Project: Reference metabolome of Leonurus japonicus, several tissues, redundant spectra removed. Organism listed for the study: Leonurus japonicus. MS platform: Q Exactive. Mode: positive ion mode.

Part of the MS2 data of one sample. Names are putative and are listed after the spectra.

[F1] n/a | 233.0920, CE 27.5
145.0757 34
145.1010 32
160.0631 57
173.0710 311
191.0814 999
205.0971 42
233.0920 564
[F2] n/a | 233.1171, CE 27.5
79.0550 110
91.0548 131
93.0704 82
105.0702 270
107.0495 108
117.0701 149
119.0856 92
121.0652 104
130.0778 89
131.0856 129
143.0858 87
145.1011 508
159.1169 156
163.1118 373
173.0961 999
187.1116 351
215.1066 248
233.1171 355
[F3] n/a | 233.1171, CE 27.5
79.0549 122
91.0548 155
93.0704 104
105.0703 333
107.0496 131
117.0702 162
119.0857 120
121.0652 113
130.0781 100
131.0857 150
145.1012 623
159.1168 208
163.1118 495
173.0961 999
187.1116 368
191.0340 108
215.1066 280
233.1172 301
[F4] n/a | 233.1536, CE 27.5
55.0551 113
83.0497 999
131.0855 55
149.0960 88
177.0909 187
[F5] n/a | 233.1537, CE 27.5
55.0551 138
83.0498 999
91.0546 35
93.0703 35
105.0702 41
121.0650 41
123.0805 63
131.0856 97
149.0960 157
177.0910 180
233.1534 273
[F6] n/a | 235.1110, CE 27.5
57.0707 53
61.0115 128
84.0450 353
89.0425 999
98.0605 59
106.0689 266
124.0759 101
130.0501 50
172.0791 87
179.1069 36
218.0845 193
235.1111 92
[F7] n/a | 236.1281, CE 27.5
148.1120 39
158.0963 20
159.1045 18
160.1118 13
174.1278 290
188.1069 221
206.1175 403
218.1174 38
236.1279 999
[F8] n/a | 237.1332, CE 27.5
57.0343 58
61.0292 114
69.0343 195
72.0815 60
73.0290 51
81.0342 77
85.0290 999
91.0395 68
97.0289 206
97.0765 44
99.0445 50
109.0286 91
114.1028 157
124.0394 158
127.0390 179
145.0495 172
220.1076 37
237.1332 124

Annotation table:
F1 (233.0920): C12H13N2O3+; most likely C12H12N2O3 as [M+H]+. No structure assigned. (p = 0.76).
Peak assignments: 173.0710 = C10H9N2O+ (C2H4O2 lost) | 191.0814 = C10H11N2O2+ (C2H2O lost) | 205.0971 = C11H13N2O2+ (CO lost) | 233.0920 = C12H13N2O3+ precursor
F2 (233.1171): Composition C14H17O3+; not identified further. (p = 1.00).
Peak assignments: 79.0550 = C6H7+ (C8H10O3 lost) | 91.0548 = C7H7+ (C7H10O3 lost) | 93.0704 = C7H9+ (C7H8O3 lost) | 105.0702 = C8H9+ (C6H8O3 lost) | 107.0495 = C7H7O+ (C7H10O2 lost) | 117.0701 = C9H9+ (C5H8O3 lost) | 119.0856 = C9H11+ (C5H6O3 lost) | 121.0652 = C8H9O+ (C6H8O2 lost) | 131.0856 = C10H11+ (C4H6O3 lost) | 143.0858 = C11H11+ (C3H6O3 lost) | 145.1011 = C11H13+ (C3H4O3 lost) | 159.1169 = C12H15+ (C2H2O3 lost) | 163.1118 = C11H15O+ (C3H2O2 lost) | 173.0961 = C12H13O+ (C2H4O2 lost) | 187.1116 = C13H15O+ (CH2O2 lost) | 215.1066 = C14H15O2+ (H2O lost) | 233.1171 = C14H17O3+ precursor
F3 (233.1171): Composition C14H17O3+; not identified further. (p = 1.00).
Peak assignments: 79.0549 = C6H7+ (C8H10O3 lost) | 91.0548 = C7H7+ (C7H10O3 lost) | 93.0704 = C7H9+ (C7H8O3 lost) | 105.0703 = C8H9+ (C6H8O3 lost) | 107.0496 = C7H7O+ (C7H10O2 lost) | 117.0702 = C9H9+ (C5H8O3 lost) | 119.0857 = C9H11+ (C5H6O3 lost) | 121.0652 = C8H9O+ (C6H8O2 lost) | 130.0781 = C10H10+• | 131.0857 = C10H11+ (C4H6O3 lost) | 145.1012 = C11H13+ (C3H4O3 lost) | 159.1168 = C12H15+ (C2H2O3 lost) | 163.1118 = C11H15O+ (C3H2O2 lost) | 173.0961 = C12H13O+ (C2H4O2 lost) | 187.1116 = C13H15O+ (CH2O2 lost) | 215.1066 = C14H15O2+ (H2O lost) | 233.1172 = C14H17O3+ precursor
F4 (233.1536): Composition C15H21O2+; not identified further. (p = 1.00).
Peak assignments: 55.0551 = C4H7+ (C11H14O2 lost) | 83.0497 = C5H7O+ (C10H14O lost) | 131.0855 = C10H11+ (C5H10O2 lost) | 149.0960 = C10H13O+ (C5H8O lost) | 177.0909 = C11H13O2+ (C4H8 lost)
F5 (233.1537): Composition C15H21O2+; not identified further. (p = 1.00).
Peak assignments: 55.0551 = C4H7+ (C11H14O2 lost) | 83.0498 = C5H7O+ (C10H14O lost) | 105.0702 = C8H9+ (C7H12O2 lost) | 121.0650 = C8H9O+ (C7H12O lost) | 123.0805 = C8H11O+ (C7H10O lost) | 131.0856 = C10H11+ (C5H10O2 lost) | 149.0960 = C10H13O+ (C5H8O lost) | 177.0910 = C11H13O2+ (C4H8 lost) | 233.1534 = C15H21O2+ precursor
F6 (235.1110): Level 3: related to the [M+H]+ ion of gamma-Glutamylmethionine, CSCCC(N=C(O)CCC(N)C(=O)O)C(=O)O, with -CO2 (-43.9898 Da). So [M+H]+ of C9H18N2O3S. Treat the relationship as a lead only.
Peak assignments: 61.0115 = C2H5S+ (C7H14N2O3 lost) | 84.0450 = C4H6NO+ (C5H13NO2S lost) | 89.0425 = C4H9S+ (C5H10N2O3 lost) | 106.0689 = C4H12NS+ (C5H7NO3 lost) | 124.0759 = C7H10NO+ (C2H9NO2S lost) | 130.0501 = C5H8NO3+ (C4H11NS lost) | 172.0791 = C8H14NOS+ (CH5NO2 lost) | 218.0845 = C9H16NO3S+ (NH3 lost) | 235.1111 = C9H19N2O3S+ precursor
F7 (236.1281): C13H18NO3+; most likely C13H17NO3 as [M+H]+. No structure assigned.
Peak assignments: 148.1120 = C10H14N+ (C3H4O3 lost) | 158.0963 = C11H12N+ (C2H6O3 lost) | 174.1278 = C12H16N+ (CH2O3 lost) | 188.1069 = C12H14NO+ (CH4O2 lost) | 206.1175 = C12H16NO2+ (CH2O lost) | 218.1174 = C13H16NO2+ (H2O lost) | 236.1279 = C13H18NO3+ precursor
F8 (237.1332): C10H21O6+; most likely C10H20O6 as [M+H]+. No structure assigned. (p = 0.97).
Structure candidates for C10H20O6 [M+H]+, most likely first: Butyl-a-glucopyranoside, CCCCOC1OC(CO)C(O)C(O)C1O (24%) | 2-butoxy-5-[(1R)-1,2-dihydroxyethyl]oxolane-3,4-diol, CCCCOC1OC(C(O)CO)C(O)C1O (4%) | not listed (72%)
Peak assignments: 57.0343 = C3H5O+ (C7H16O5 lost) | 61.0292 = C2H5O2+ (C8H16O4 lost) | 69.0343 = C4H5O+ (C6H16O5 lost) | 73.0290 = C3H5O2+ (C7H16O4 lost) | 81.0342 = C5H5O+ (C5H16O5 lost) | 85.0290 = C4H5O2+ (C6H16O4 lost) | 91.0395 = C3H7O3+ (C7H14O3 lost) | 97.0289 = C5H5O2+ (C5H16O4 lost) | 99.0445 = C5H7O2+ (C5H14O4 lost) | 109.0286 = C6H5O2+ (C4H16O4 lost) | 127.0390 = C6H7O3+ (C4H14O3 lost) | 237.1332 = C10H21O6+ precursor
